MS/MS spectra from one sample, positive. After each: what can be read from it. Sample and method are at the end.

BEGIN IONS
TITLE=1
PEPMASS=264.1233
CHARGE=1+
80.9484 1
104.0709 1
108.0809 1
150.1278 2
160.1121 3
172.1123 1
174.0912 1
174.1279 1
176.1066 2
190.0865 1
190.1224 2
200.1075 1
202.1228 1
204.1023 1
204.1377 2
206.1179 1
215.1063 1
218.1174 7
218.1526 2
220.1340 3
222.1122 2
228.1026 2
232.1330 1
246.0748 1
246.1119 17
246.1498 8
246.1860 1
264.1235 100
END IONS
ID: Composition C14H18NO4+; not identified further. Estimated probability 1.00. Observed at 0.6 min.
Peak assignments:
- 104.0709 C4H10NO2+
- 108.0809 C7H10N+
- 150.1278 C10H16N+
- 160.1121 C11H14N+
- 172.1123 C12H14N+ (loss of C2H4O4)
- 174.0912 C11H12NO+ (loss of C3H6O3)
- 174.1279 C12H16N+ (loss of C2H2O4)
- 176.1066 C11H14NO+ (loss of C3H4O3)
- 190.0865 C11H12NO2+ (loss of C3H6O2)
- 190.1224 C12H16NO+ (loss of C2H2O3)
- 200.1075 C13H14NO+ (loss of CH2O2 + H2O)
- 202.1228 C13H16NO+ (loss of CH2O3)
- 204.1023 C12H14NO2+ (loss of C2H4O2)
- 206.1179 C12H16NO2+ (loss of C2H2O2)
- 218.1174 C13H16NO2+ (loss of CH2O2)
- 220.1340 C13H18NO2+ (loss of CO2)
- 222.1122 C12H16NO3+ (loss of C2H2O)
- 228.1026 C14H14NO2+ (loss of 2 H2O)
- 246.1119 C14H16NO3+ (loss of H2O)
- 264.1235 C14H18NO4+ precursor

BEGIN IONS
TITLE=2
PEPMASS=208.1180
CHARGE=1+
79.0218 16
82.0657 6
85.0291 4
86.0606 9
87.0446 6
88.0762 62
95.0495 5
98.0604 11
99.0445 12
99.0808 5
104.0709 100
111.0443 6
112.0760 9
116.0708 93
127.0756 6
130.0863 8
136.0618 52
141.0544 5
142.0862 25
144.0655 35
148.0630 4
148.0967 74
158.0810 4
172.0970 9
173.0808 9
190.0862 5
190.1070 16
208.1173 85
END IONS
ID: Composition C8H18NO5+; not identified further. Estimated probability 0.99. Observed at 0.8 min.
Peak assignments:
- 82.0657 C5H8N+
- 85.0291 C4H5O2+
- 86.0606 C4H8NO+
- 87.0446 C4H7O2+
- 88.0762 C4H10NO+
- 95.0495 C6H7O+
- 98.0604 C5H8NO+
- 99.0445 C5H7O2+
- 99.0808 C6H11O+
- 104.0709 C4H10NO2+
- 111.0443 C6H7O2+ (loss of C2H11NO3)
- 112.0760 C6H10NO+ (loss of C2H8O4)
- 116.0708 C5H10NO2+ (loss of C3H8O3)
- 127.0756 C7H11O2+ (loss of CH7NO3)
- 130.0863 C6H12NO2+ (loss of C2H6O3)
- 141.0544 C7H9O3+ (loss of CH9NO2)
- 142.0862 C7H12NO2+ (loss of CH6O3)
- 144.0655 C6H10NO3+ (loss of C2H8O2)
- 148.0967 C6H14NO3+ (loss of C2H4O2)
- 158.0810 C7H12NO3+ (loss of CH6O2)
- 172.0970 C8H14NO3+ (loss of 2 H2O)
- 173.0808 C8H13O4+ (loss of H2O + NH3)
- 190.1070 C8H16NO4+ (loss of H2O)
- 208.1173 C8H18NO5+ precursor

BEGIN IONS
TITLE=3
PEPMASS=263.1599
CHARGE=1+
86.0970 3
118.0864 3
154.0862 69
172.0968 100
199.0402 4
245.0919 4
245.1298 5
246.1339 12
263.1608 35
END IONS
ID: C11H23N2O5+; most likely C11H22N2O5 as [M+H]+. No structure assigned. Estimated probability 0.85. Observed at 0.9 min.
Peak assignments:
- 154.0862 C8H12NO2+
- 172.0968 C8H14NO3+ (loss of C3H9NO2)
- 246.1339 C11H20NO5+ (loss of NH3)
- 263.1608 C11H23N2O5+ precursor

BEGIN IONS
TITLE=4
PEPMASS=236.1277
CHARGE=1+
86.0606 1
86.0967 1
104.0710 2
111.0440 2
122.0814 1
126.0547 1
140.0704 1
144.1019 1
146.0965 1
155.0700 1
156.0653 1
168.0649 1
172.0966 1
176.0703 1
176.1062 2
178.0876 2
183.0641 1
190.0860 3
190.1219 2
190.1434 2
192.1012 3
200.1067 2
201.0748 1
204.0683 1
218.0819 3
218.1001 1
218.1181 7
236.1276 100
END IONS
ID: Composition C13H18NO3+; not identified further. Estimated probability 0.98. Observed at 0.9 min.
Peak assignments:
- 86.0606 C4H8NO+
- 86.0967 C5H12N+
- 104.0710 C4H10NO2+
- 111.0440 C6H7O2+
- 122.0814 C4H12NO3+
- 126.0547 C6H8NO2+
- 140.0704 C7H10NO2+ (loss of C6H8O)
- 144.1019 C7H14NO2+ (loss of C6H4O)
- 146.0965 C10H12N+ (loss of C3H6O3)
- 155.0700 C8H11O3+ (loss of C5H7N)
- 156.0653 C7H10NO3+ (loss of C6H8)
- 168.0649 C8H10NO3+ (loss of C5H8)
- 172.0966 C8H14NO3+ (loss of C5H4)
- 176.0703 C10H10NO2+ (loss of C3H8O)
- 176.1062 C11H14NO+ (loss of C2H4O2)
- 190.0860 C11H12NO2+ (loss of C2H6O)
- 190.1219 C12H16NO+ (loss of CH2O2)
- 192.1012 C11H14NO2+ (loss of C2H4O)
- 200.1067 C13H14NO+ (loss of 2 H2O)
- 218.1181 C13H16NO2+ (loss of H2O)
- 236.1276 C13H18NO3+ precursor

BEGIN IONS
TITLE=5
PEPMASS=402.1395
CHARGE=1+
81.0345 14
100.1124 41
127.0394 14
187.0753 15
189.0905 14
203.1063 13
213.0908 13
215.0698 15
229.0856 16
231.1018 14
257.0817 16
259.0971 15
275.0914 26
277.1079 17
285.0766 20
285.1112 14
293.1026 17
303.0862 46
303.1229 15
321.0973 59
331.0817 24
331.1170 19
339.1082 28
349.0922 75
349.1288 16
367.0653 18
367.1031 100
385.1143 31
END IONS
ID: Composition C17H24NO10+; not identified further. Estimated probability 1.00. Observed at 1.0 min.
Peak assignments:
- 81.0345 C5H5O+
- 127.0394 C6H7O3+
- 187.0753 C12H11O2+
- 189.0905 C12H13O2+
- 203.1063 C13H15O2+
- 213.0908 C14H13O2+
- 215.0698 C13H11O3+
- 229.0856 C14H13O3+
- 231.1018 C14H15O3+
- 257.0817 C15H13O4+
- 259.0971 C15H15O4+
- 275.0914 C15H15O5+
- 277.1079 C15H17O5+
- 285.0766 C16H13O5+
- 293.1026 C15H17O6+
- 303.0862 C16H15O6+ (loss of CH9NO4)
- 321.0973 C16H17O7+ (loss of CH7NO3)
- 331.0817 C17H15O7+ (loss of H9NO3)
- 339.1082 C16H19O8+ (loss of CH5NO2)
- 349.0922 C17H17O8+ (loss of 2 H2O + NH3)
- 367.1031 C17H19O9+ (loss of H2O + NH3)
- 385.1143 C17H21O10+ (loss of NH3)

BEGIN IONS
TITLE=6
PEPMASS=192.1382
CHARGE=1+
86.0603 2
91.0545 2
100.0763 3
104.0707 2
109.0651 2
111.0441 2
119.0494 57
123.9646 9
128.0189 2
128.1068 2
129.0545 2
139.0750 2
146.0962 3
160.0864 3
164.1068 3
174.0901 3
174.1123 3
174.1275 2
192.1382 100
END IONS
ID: Composition C12H18NO+; not identified further. Estimated probability 1.00. Observed at 1.1 min.
Peak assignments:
- 86.0603 C4H8NO+
- 100.0763 C5H10NO+ (loss of C7H8)
- 119.0494 C8H7O+ (loss of C4H11N)
- 146.0962 C10H12N+ (loss of C2H6O)
- 164.1068 C10H14NO+ (loss of C2H4)
- 192.1382 C12H18NO+ precursor

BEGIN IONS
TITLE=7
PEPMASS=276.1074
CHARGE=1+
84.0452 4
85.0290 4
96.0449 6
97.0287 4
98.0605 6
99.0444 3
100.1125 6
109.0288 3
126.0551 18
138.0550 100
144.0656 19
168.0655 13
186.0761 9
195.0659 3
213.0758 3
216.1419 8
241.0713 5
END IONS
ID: Composition C11H18NO7+; not identified further. Estimated probability 1.00. Observed at 1.1 min.
Peak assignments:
- 84.0452 C4H6NO+
- 85.0290 C4H5O2+
- 96.0449 C5H6NO+
- 98.0605 C5H8NO+
- 100.1125 C6H14N+
- 126.0551 C6H8NO2+
- 138.0550 C7H8NO2+
- 144.0656 C6H10NO3+
- 168.0655 C8H10NO3+
- 186.0761 C8H12NO4+ (loss of C3H6O3)
- 241.0713 C11H13O6+ (loss of H2O + NH3)

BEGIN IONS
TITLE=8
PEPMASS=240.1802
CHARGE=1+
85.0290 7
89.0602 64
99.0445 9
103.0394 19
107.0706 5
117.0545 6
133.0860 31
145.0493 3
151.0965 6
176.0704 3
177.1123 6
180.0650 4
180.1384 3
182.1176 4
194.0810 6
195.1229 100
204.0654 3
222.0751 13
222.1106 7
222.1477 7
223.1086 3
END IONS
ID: C10H26NO5+; most likely C10H22O5 as [M+NH4]+. No structure assigned. Estimated probability 0.91. Observed at 1.2 min.
Peak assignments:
- 85.0290 C4H5O2+
- 89.0602 C4H9O2+
- 99.0445 C5H7O2+
- 103.0394 C4H7O3+
- 107.0706 C4H11O3+
- 117.0545 C5H9O3+
- 151.0965 C6H15O4+ (loss of C4H11NO)
- 177.1123 C8H17O4+ (loss of C2H9NO)
- 195.1229 C8H19O5+ (loss of C2H7N)
Candidates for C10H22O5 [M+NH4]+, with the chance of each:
- 3,6,9,12-Tetraoxatetradecan-1-ol, CCOCCOCCOCCOCCO, p=0.43
- not listed, p=0.57

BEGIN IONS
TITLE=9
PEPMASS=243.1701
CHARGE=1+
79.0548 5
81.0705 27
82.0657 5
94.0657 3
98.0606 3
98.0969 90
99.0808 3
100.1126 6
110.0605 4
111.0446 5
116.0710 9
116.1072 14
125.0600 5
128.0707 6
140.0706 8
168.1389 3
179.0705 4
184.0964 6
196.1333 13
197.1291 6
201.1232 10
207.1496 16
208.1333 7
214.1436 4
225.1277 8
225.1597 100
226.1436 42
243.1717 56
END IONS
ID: Composition C12H23N2O3+; not identified further. Estimated probability 0.99. Observed at 1.2 min.
Peak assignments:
- 79.0548 C6H7+
- 81.0705 C6H9+
- 82.0657 C5H8N+
- 98.0969 C6H12N+
- 100.1126 C6H14N+
- 110.0605 C6H8NO+
- 111.0446 C6H7O2+
- 116.0710 C5H10NO2+
- 116.1072 C6H14NO+
- 125.0600 C7H9O2+
- 128.0707 C6H10NO2+
- 140.0706 C7H10NO2+
- 184.0964 C9H14NO3+ (loss of C3H9N)
- 196.1333 C11H18NO2+ (loss of CH5NO)
- 197.1291 C10H17N2O2+ (loss of C2H6O)
- 201.1232 C9H17N2O3+ (loss of C3H6)
- 207.1496 C12H19N2O+ (loss of 2 H2O)
- 208.1333 C12H18NO2+ (loss of H2O + NH3)
- 214.1436 C11H20NO3+ (loss of CH3N)
- 225.1597 C12H21N2O2+ (loss of H2O)
- 226.1436 C12H20NO3+ (loss of NH3)
- 243.1717 C12H23N2O3+ precursor

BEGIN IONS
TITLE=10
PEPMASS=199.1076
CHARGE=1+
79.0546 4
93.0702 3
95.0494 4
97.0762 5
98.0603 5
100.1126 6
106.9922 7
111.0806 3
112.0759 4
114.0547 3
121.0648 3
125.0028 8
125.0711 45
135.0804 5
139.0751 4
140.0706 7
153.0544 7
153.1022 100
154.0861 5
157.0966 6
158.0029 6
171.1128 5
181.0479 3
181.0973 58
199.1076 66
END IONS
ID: Composition C9H15N2O3+; not identified further. Estimated probability 1.00. Observed at 1.2 min.
Peak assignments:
- 79.0546 C6H7+
- 95.0494 C6H7O+
- 97.0762 C5H9N2+
- 98.0603 C5H8NO+
- 100.1126 C6H14N+ (loss of C3HNO3)
- 112.0759 C6H10NO+ (loss of C3H5NO2)
- 125.0711 C6H9N2O+ (loss of C3H6O2)
- 139.0751 C8H11O2+ (loss of CH4N2O)
- 140.0706 C7H10NO2+ (loss of C2H5NO)
- 153.0544 C8H9O3+ (loss of CH6N2)
- 153.1022 C8H13N2O+ (loss of CH2O2)
- 154.0861 C8H12NO2+ (loss of CH3NO)
- 157.0966 C7H13N2O2+ (loss of C2H2O)
- 171.1128 C8H15N2O2+ (loss of CO)
- 181.0973 C9H13N2O2+ (loss of H2O)
- 199.1076 C9H15N2O3+ precursor

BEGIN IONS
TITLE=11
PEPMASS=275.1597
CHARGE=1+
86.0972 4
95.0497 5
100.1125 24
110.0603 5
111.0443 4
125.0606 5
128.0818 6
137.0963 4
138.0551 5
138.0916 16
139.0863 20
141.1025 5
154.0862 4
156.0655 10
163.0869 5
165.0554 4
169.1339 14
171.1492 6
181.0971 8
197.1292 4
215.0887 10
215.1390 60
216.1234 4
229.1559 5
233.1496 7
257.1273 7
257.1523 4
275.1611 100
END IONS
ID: C12H23N2O5+; most likely C12H22N2O5 as [M+H]+. No structure assigned. Estimated probability 0.77. Observed at 1.2 min.
Peak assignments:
- 86.0972 C5H12N+
- 95.0497 C6H7O+
- 100.1125 C6H14N+
- 110.0603 C6H8NO+
- 111.0443 C6H7O2+
- 125.0606 C7H9O2+
- 137.0963 C9H13O+
- 138.0551 C7H8NO2+
- 138.0916 C8H12NO+
- 139.0863 C7H11N2O+
- 141.1025 C7H13N2O+
- 154.0862 C8H12NO2+
- 156.0655 C7H10NO3+
- 163.0869 C9H11N2O+
- 165.0554 C9H9O3+
- 169.1339 C9H17N2O+
- 171.1492 C9H19N2O+
- 181.0971 C9H13N2O2+ (loss of C3H10O3)
- 197.1292 C10H17N2O2+ (loss of C2H6O3)
- 215.1390 C10H19N2O3+ (loss of C2H4O2)
- 216.1234 C10H18NO4+ (loss of C2H5NO)
- 229.1559 C11H21N2O3+ (loss of CH2O2)
- 233.1496 C10H21N2O4+ (loss of C2H2O)
- 275.1611 C12H23N2O5+ precursor
Candidates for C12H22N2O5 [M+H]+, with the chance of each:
- CC(=O)NCCCCCNC(CCC(=O)O)C(=O)O, p=0.26
- CC(=O)NCCCCNC(CCCC(=O)O)C(=O)O, p=0.09
- not listed, p=0.65

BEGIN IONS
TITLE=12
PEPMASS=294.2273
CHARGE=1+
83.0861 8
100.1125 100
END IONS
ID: C14H32NO5+; most likely C14H31NO5 as [M+H]+. No structure assigned. Estimated probability 0.99. Observed at 1.2 min.
Peak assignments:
- 83.0861 C6H11+
- 100.1125 C6H14N+
Candidates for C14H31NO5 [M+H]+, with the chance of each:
- NCCCCCCOCCOCCOCCOCCO (in silico), p=0.14
- not listed, p=0.86

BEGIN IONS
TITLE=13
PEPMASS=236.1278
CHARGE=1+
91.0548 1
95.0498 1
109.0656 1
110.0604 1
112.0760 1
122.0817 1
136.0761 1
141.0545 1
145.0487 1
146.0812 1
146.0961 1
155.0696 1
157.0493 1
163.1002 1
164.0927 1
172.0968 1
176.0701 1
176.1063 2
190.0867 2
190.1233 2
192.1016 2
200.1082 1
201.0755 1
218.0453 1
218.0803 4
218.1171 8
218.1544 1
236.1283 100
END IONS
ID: Composition C13H18NO3+; not identified further. Estimated probability 1.00. Observed at 1.3 min.
Peak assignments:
- 91.0548 C7H7+
- 95.0498 C6H7O+
- 109.0656 C7H9O+
- 110.0604 C6H8NO+
- 112.0760 C6H10NO+
- 122.0817 C4H12NO3+
- 136.0761 C8H10NO+
- 141.0545 C7H9O3+ (loss of C6H9N)
- 146.0812 C6H12NO3+ (loss of C7H6)
- 146.0961 C10H12N+ (loss of C3H6O3)
- 155.0696 C8H11O3+ (loss of C5H7N)
- 172.0968 C8H14NO3+ (loss of C5H4)
- 176.0701 C10H10NO2+ (loss of C3H8O)
- 176.1063 C11H14NO+ (loss of C2H4O2)
- 190.0867 C11H12NO2+ (loss of C2H6O)
- 190.1233 C12H16NO+ (loss of CH2O2)
- 192.1016 C11H14NO2+ (loss of C2H4O)
- 218.1171 C13H16NO2+ (loss of H2O)
- 236.1283 C13H18NO3+ precursor

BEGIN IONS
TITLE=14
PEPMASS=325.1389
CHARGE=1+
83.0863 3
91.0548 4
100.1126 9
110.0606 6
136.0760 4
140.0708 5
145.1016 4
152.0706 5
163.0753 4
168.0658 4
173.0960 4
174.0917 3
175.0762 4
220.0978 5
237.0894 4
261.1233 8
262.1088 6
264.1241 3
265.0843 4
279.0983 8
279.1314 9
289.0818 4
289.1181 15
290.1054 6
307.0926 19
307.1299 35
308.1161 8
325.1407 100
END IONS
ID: Composition C15H21N2O6+; not identified further. Estimated probability 0.99. Observed at 1.3 min.
Peak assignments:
- 83.0863 C6H11+
- 91.0548 C7H7+
- 100.1126 C6H14N+
- 110.0606 C6H8NO+
- 136.0760 C8H10NO+
- 140.0708 C7H10NO2+
- 145.1016 C11H13+
- 152.0706 C8H10NO2+
- 163.0753 C10H11O2+
- 168.0658 C8H10NO3+
- 173.0960 C12H13O+
- 174.0917 C11H12NO+
- 175.0762 C11H11O2+
- 220.0978 C12H14NO3+
- 261.1233 C14H17N2O3+ (loss of CH2O2 + H2O)
- 264.1241 C14H18NO4+ (loss of CH3NO2)
- 279.0983 C13H15N2O5+ (loss of C2H6O)
- 289.1181 C15H17N2O4+ (loss of 2 H2O)
- 307.1299 C15H19N2O5+ (loss of H2O)
- 325.1407 C15H21N2O6+ precursor

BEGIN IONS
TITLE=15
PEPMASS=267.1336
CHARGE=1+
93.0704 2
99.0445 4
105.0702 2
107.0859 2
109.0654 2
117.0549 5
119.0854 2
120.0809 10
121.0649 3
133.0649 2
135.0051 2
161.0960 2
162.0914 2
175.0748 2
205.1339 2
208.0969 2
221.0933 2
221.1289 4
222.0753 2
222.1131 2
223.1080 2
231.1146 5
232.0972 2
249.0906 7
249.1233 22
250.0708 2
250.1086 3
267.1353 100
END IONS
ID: Composition C13H19N2O4+; not identified further. Estimated probability 0.93. Observed at 1.3 min.
Peak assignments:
- 93.0704 C7H9+
- 99.0445 C5H7O2+
- 105.0702 C8H9+
- 107.0859 C8H11+
- 109.0654 C7H9O+
- 117.0549 C5H9O3+
- 119.0854 C9H11+
- 120.0809 C8H10N+
- 121.0649 C8H9O+
- 133.0649 C9H9O+
- 161.0960 C11H13O+
- 162.0914 C10H12NO+
- 175.0748 C11H11O2+ (loss of C2H8N2O2)
- 205.1339 C12H17N2O+ (loss of CH2O3)
- 208.0969 C11H14NO3+ (loss of C2H5NO)
- 221.0933 C11H13N2O3+ (loss of C2H6O)
- 221.1289 C12H17N2O2+ (loss of CH2O2)
- 222.1131 C12H16NO3+ (loss of CH3NO)
- 223.1080 C11H15N2O3+ (loss of C2H4O)
- 232.0972 C13H14NO3+ (loss of H2O + NH3)
- 249.1233 C13H17N2O3+ (loss of H2O)
- 250.1086 C13H16NO4+ (loss of NH3)
- 267.1353 C13H19N2O4+ precursor

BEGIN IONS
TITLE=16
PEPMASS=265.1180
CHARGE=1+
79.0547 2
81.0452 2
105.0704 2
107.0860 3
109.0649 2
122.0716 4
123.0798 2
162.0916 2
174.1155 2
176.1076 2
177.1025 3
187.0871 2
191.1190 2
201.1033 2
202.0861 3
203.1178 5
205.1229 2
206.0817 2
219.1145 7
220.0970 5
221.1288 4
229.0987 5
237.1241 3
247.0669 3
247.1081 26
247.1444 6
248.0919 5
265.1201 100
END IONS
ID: Tentative composition C13H17N2O4+. Estimated probability 0.75. Observed at 1.5 min.
Peak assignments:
- 79.0547 C6H7+
- 81.0452 C4H5N2+
- 105.0704 C8H9+
- 107.0860 C8H11+
- 109.0649 C7H9O+
- 123.0798 C8H11O+
- 162.0916 C10H12NO+
- 176.1076 C11H14NO+ (loss of C2H3NO3)
- 177.1025 C10H13N2O+ (loss of C3H4O3)
- 187.0871 C11H11N2O+ (loss of C2H6O3)
- 191.1190 C11H15N2O+ (loss of C2H2O3)
- 201.1033 C12H13N2O+ (loss of CH2O2 + H2O)
- 202.0861 C12H12NO2+ (loss of CH5NO2)
- 203.1178 C12H15N2O+ (loss of CH2O3)
- 206.0817 C11H12NO3+ (loss of C2H5NO)
- 220.0970 C12H14NO3+ (loss of CH3NO)
- 221.1288 C12H17N2O2+ (loss of CO2)
- 237.1241 C12H17N2O3+ (loss of CO)
- 247.1081 C13H15N2O3+ (loss of H2O)
- 248.0919 C13H14NO4+ (loss of NH3)
- 265.1201 C13H17N2O4+ precursor

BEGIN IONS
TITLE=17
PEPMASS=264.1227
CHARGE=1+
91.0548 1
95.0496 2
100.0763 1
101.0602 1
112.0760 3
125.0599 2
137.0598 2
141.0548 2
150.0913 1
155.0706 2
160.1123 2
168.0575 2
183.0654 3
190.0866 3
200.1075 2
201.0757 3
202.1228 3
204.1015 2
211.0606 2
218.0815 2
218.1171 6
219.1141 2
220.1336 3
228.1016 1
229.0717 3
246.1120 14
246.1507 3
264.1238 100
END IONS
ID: Composition C14H18NO4+; not identified further. Estimated probability 0.99. Observed at 1.5 min.
Peak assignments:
- 91.0548 C7H7+
- 95.0496 C6H7O+
- 100.0763 C5H10NO+
- 101.0602 C5H9O2+
- 112.0760 C6H10NO+
- 125.0599 C7H9O2+
- 137.0598 C8H9O2+
- 141.0548 C7H9O3+
- 150.0913 C9H12NO+
- 155.0706 C8H11O3+
- 160.1123 C11H14N+
- 168.0575 C12H8O+•
- 183.0654 C9H11O4+ (loss of C5H7N)
- 190.0866 C11H12NO2+ (loss of C3H6O2)
- 200.1075 C13H14NO+ (loss of CH2O2 + H2O)
- 202.1228 C13H16NO+ (loss of CH2O3)
- 204.1015 C12H14NO2+ (loss of C2H4O2)
- 218.0815 C12H12NO3+ (loss of C2H6O)
- 218.1171 C13H16NO2+ (loss of CH2O2)
- 220.1336 C13H18NO2+ (loss of CO2)
- 228.1016 C14H14NO2+ (loss of 2 H2O)
- 246.1120 C14H16NO3+ (loss of H2O)
- 264.1238 C14H18NO4+ precursor

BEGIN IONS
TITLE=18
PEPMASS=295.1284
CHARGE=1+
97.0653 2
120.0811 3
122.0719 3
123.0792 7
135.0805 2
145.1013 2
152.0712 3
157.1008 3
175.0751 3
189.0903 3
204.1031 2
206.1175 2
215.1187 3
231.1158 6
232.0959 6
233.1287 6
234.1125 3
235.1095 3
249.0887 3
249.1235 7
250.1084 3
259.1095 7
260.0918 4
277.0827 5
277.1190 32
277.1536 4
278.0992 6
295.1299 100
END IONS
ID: Composition C14H19N2O5+; not identified further. Estimated probability 0.99. Observed at 1.5 min.
Peak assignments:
- 97.0653 C6H9O+
- 120.0811 C8H10N+
- 122.0719 C8H10O+•
- 135.0805 C9H11O+
- 145.1013 C11H13+
- 152.0712 C8H10NO2+
- 157.1008 C12H13+
- 175.0751 C11H11O2+
- 189.0903 C12H13O2+
- 204.1031 C12H14NO2+ (loss of C2H5NO3)
- 206.1175 C12H16NO2+ (loss of C2H3NO3)
- 215.1187 C13H15N2O+ (loss of CH4O4)
- 233.1287 C13H17N2O2+ (loss of CH2O3)
- 234.1125 C13H16NO3+ (loss of CH3NO2)
- 249.1235 C13H17N2O3+ (loss of CH2O2)
- 250.1084 C13H16NO4+ (loss of CH3NO)
- 260.0918 C14H14NO4+ (loss of H2O + NH3)
- 277.1190 C14H17N2O4+ (loss of H2O)
- 295.1299 C14H19N2O5+ precursor

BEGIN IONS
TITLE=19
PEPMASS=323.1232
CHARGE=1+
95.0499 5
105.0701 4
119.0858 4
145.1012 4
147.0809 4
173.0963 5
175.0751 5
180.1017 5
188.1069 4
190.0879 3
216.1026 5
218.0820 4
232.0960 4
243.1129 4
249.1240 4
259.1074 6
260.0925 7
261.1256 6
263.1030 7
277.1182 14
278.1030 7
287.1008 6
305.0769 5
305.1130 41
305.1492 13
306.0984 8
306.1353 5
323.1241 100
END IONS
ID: Composition C15H19N2O6+; not identified further. Estimated probability 0.99. Observed at 1.6 min.
Peak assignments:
- 95.0499 C6H7O+
- 105.0701 C8H9+
- 119.0858 C9H11+
- 145.1012 C11H13+
- 147.0809 C10H11O+
- 173.0963 C12H13O+
- 175.0751 C11H11O2+
- 180.1017 C10H14NO2+
- 188.1069 C12H14NO+
- 216.1026 C13H14NO2+
- 218.0820 C12H12NO3+
- 243.1129 C14H15N2O2+ (loss of CH4O4)
- 249.1240 C13H17N2O3+ (loss of C2H2O3)
- 259.1074 C14H15N2O3+ (loss of CH2O2 + H2O)
- 260.0925 C14H14NO4+ (loss of CH5NO2)
- 263.1030 C13H15N2O4+ (loss of C2H4O2)
- 277.1182 C14H17N2O4+ (loss of CH2O2)
- 278.1030 C14H16NO5+ (loss of CH3NO)
- 305.1130 C15H17N2O5+ (loss of H2O)
- 306.0984 C15H16NO6+ (loss of NH3)
- 323.1241 C15H19N2O6+ precursor

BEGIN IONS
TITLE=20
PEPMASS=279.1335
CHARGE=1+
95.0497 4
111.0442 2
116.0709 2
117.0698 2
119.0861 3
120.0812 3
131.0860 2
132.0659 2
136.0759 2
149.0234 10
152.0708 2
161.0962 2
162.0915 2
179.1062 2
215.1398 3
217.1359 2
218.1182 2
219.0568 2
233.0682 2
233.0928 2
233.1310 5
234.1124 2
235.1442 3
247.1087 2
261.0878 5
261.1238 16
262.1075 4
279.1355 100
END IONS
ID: Composition C14H19N2O4+; not identified further. Estimated probability 0.95. Observed at 1.6 min.
Peak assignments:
- 95.0497 C6H7O+
- 111.0442 C6H7O2+
- 116.0709 C5H10NO2+
- 117.0698 C9H9+
- 119.0861 C9H11+
- 120.0812 C8H10N+
- 131.0860 C10H11+
- 132.0659 C5H10NO3+
- 136.0759 C8H10NO+
- 149.0234 C8H5O3+
- 152.0708 C8H10NO2+
- 161.0962 C11H13O+
- 162.0915 C10H12NO+
- 179.1062 C11H15O2+
- 218.1182 C13H16NO2+ (loss of CH3NO2)
- 233.0682 C12H11NO4+•
- 233.0928 C12H13N2O3+ (loss of C2H6O)
- 234.1124 C13H16NO3+ (loss of CH3NO)
- 235.1442 C13H19N2O2+ (loss of CO2)
- 247.1087 C13H15N2O3+ (loss of CH4O)
- 261.1238 C14H17N2O3+ (loss of H2O)
- 262.1075 C14H16NO4+ (loss of NH3)
- 279.1355 C14H19N2O4+ precursor

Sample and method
Source given for the study: environmental samples
Mass spectrometer: Q Exactive
Study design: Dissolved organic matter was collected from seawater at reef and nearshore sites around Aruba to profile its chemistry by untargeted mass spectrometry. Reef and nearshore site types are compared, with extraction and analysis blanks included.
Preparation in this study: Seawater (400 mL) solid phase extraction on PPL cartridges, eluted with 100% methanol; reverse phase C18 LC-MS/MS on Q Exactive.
This injection: material: seawater dissolved organic matter; depth (m): 10; method: C18 reverse phase, Q Exactive; extract: solid phase extraction (PPL), methanol elution; setting: nearshore
Dataset: DOM samples from Aruba 2019
Accession: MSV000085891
